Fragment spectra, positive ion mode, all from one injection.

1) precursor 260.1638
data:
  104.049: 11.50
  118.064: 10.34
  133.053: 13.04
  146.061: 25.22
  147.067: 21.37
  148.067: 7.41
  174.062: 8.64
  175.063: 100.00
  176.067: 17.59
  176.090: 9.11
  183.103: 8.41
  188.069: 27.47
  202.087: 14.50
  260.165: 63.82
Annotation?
Tentative: 2-heptyl-3-hydroxy-4(1H)-Quinolone (C16H21NO2, [M+H]+), CCCCCCCc1[nH]c2ccccc2c(=O)c1O, or a close isomer. Retention 9.7 min.
Peaks:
- m/z 104.049 C7H6N+
- m/z 118.064 C8H8N+
- m/z 146.061 C9H8NO+
- m/z 202.087 C12H12NO2+ (loss of C4H10)
- m/z 260.165 precursor

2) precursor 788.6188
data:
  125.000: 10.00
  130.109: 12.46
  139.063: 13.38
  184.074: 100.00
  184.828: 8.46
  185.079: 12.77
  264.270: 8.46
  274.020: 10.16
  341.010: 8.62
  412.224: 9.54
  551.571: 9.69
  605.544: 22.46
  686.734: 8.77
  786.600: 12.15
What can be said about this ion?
Composition C44H87NO8P+; not identified further. Estimated probability 0.94. Retention 13.4 min.
Peaks:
- m/z 125.000 C2H6O4P+
- m/z 184.074 C5H15NO4P+
- m/z 264.270 C18H34N+

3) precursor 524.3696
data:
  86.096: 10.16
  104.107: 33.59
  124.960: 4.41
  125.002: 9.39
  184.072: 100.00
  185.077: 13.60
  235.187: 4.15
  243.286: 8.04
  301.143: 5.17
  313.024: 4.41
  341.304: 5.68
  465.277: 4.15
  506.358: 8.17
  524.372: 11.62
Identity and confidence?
Lipid: LPC 18:0 (C26H54NO7P, [M+H]+). The spectrum gives chain length, not branching or attachment site. Retention 7.4 min.
Peaks:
- m/z 86.096 C5H12N+
- m/z 104.107 C5H14NO+
- m/z 184.072 C5H15NO4P+
- m/z 301.143 C11H26O7P+
- m/z 341.304 C21H41O3+
- m/z 506.358 C26H53NO6P+ (loss of H2O)
- m/z 524.372 precursor

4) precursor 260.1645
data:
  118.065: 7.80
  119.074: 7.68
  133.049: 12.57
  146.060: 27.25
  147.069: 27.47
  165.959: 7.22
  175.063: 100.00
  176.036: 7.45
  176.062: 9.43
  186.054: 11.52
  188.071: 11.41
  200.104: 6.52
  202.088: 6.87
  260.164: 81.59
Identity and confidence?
C16H22NO2+; most likely C16H21NO2 as [M+H]+. No structure assigned. Estimated probability 0.98. Retention 9.1 min.
Peaks:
- m/z 118.065 C8H8N+
- m/z 146.060 C9H8NO+
- m/z 188.071 C11H10NO2+ (loss of C5H12)
- m/z 202.088 C12H12NO2+ (loss of C4H10)
- m/z 260.164 precursor
Candidates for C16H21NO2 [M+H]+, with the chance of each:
- 2-heptyl-3-hydroxy-4(1H)-Quinolone, CCCCCCCc1nc2ccccc2c(O)c1O: 0.21
- something else: 0.79

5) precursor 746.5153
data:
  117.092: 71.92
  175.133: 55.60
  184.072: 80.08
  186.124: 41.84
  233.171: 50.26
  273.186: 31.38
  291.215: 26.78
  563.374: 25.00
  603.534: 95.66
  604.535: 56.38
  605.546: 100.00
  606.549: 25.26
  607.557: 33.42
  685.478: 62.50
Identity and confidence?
Precursor ion composition C43H73NO7P+; no structure assigned. Retention 9.6 min.
Peaks:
- m/z 117.092 C6H13O2+
- m/z 175.133 C9H19O3+
- m/z 184.072 C5H15NO4P+
- m/z 273.186 C18H25O2+
- m/z 603.534 C39H71O4+

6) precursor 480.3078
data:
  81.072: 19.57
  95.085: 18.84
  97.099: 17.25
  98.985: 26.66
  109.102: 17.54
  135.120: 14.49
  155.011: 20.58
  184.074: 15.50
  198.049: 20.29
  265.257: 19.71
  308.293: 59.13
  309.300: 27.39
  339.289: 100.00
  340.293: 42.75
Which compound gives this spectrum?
Composition C23H47NO7P+; not identified further. Class: Glycerophospholipids. Estimated probability 1.00. Retention 6.9 min.
Peaks:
- m/z 95.085 C7H11+
- m/z 98.985 H4O4P+
- m/z 109.102 C8H13+
- m/z 155.011 C3H8O5P+
- m/z 184.074 C5H15NO4P+
- m/z 308.293 C20H38NO+
- m/z 339.289 C21H39O3+

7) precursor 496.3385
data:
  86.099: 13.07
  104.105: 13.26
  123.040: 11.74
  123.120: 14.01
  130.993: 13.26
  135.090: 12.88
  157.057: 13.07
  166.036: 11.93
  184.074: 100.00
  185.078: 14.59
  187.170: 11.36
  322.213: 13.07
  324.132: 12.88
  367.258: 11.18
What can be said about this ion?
Composition C24H51NO7P+; not identified further. Estimated probability 0.99. Retention 6.6 min.
Peaks:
- m/z 184.074 C5H15NO4P+
- m/z 187.170 C11H23O2+
- m/z 322.213 C15H33NO4P+
- m/z 367.258 C18H40O5P+

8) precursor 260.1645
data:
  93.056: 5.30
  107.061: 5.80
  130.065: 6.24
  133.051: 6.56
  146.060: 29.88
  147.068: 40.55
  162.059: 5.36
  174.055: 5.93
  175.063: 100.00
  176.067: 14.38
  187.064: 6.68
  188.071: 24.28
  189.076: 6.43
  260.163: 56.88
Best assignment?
C16H22NO2+; most likely C16H21NO2 as [M+H]+. No structure assigned. Estimated probability 0.74. Retention 11.2 min.
Peaks:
- m/z 130.065 C9H8N+
- m/z 146.060 C9H8NO+
- m/z 174.055 C10H8NO2+ (loss of C6H14)
- m/z 188.071 C11H10NO2+ (loss of C5H12)
- m/z 260.163 precursor
Candidates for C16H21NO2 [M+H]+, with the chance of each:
- 2-heptyl-3-hydroxy-4(1H)-Quinolone, CCCCCCCc1nc2ccccc2c(O)c1O: 0.18
- something else: 0.82

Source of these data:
Organism listed for the study: Homo sapiens
Acquired on: maXis
Preparation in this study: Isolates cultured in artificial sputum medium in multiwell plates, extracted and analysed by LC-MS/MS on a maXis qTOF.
Medium: artificial sputum medium
Material: culture
Study: CF Strains ASM Media
Keywords: Cystic Fibrosis, isolates, pathogen
